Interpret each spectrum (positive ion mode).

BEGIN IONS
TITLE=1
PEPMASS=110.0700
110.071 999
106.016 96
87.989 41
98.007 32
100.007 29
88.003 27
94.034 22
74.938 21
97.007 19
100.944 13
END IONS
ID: Unassigned. tR 14.5 min.

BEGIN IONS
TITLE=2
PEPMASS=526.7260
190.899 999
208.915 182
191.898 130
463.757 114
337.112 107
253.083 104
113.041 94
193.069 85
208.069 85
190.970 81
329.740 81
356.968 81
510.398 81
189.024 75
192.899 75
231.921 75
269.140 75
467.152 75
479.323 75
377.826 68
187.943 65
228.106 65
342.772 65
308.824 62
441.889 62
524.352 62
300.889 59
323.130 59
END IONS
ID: Unknown. tR 13.2 min.

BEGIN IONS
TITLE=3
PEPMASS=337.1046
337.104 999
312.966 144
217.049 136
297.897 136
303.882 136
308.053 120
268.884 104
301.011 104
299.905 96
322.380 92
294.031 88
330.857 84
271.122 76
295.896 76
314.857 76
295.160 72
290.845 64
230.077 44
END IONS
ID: No annotation. tR 9.5 min.

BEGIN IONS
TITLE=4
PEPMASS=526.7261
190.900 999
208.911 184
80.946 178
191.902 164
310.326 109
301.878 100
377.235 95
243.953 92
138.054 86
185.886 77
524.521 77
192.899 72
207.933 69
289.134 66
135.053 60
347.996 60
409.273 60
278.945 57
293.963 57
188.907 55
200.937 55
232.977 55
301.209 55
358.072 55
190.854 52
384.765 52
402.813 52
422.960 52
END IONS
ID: No confident match or formula. tR 13.3 min.

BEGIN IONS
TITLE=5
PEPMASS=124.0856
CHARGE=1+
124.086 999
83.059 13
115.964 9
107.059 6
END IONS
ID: Composition C6H10N3+; not identified further. tR 12.3 min.
Assigned peaks: 83.059 = C4H7N2+ (C2H3N lost) | 107.059 = C6H7N2+ (NH3 lost) | 124.086 = C6H10N3+ precursor

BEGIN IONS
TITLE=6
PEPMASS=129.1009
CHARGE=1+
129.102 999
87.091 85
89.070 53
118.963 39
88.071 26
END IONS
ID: Composition C6H13N2O+; not identified further. tR 14.6 min.
Assigned peaks: 87.091 = C4H11N2+ (C2H2O lost) | 89.070 = C3H9N2O+ (C3H4 lost) | 129.102 = C6H13N2O+ precursor

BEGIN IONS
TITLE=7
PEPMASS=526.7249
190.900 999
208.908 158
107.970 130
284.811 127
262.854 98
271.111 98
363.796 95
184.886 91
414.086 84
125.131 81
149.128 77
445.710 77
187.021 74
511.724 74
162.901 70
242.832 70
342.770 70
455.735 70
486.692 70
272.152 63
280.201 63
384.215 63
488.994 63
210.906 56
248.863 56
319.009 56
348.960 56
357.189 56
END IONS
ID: Not annotated. tR 12.8 min.

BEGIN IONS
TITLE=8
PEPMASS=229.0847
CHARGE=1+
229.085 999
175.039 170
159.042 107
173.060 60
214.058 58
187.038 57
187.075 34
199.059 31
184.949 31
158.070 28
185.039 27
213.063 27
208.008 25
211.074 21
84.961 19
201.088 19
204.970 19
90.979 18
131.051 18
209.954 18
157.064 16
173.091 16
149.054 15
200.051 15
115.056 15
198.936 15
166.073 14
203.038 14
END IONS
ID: Composition C14H13O3+; not identified further. tR 8.2 min.
Assigned peaks: 157.064 = C11H9O+ (C3H4O2 lost) | 159.042 = C10H7O2+ (C4H6O lost) | 173.060 = C11H9O2+ (C3H4O lost) | 175.039 = C10H7O3+ (C4H6 lost) | 187.038 = C11H7O3+ (C3H6 lost) | 187.075 = C12H11O2+ (C2H2O lost) | 201.088 = C13H13O2+ (CO lost) | 211.074 = C14H11O2+ (H2O lost) | 229.085 = C14H13O3+ precursor

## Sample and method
Sample origin: Citrus sinensis
MS platform: maXis 4G
Preparation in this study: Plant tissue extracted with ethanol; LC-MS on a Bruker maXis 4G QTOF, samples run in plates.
Genotype: rootstock: Cleopatra Mandarin
Hlb disease rating: 3.5
Material: Roots
Strain: Temple
Data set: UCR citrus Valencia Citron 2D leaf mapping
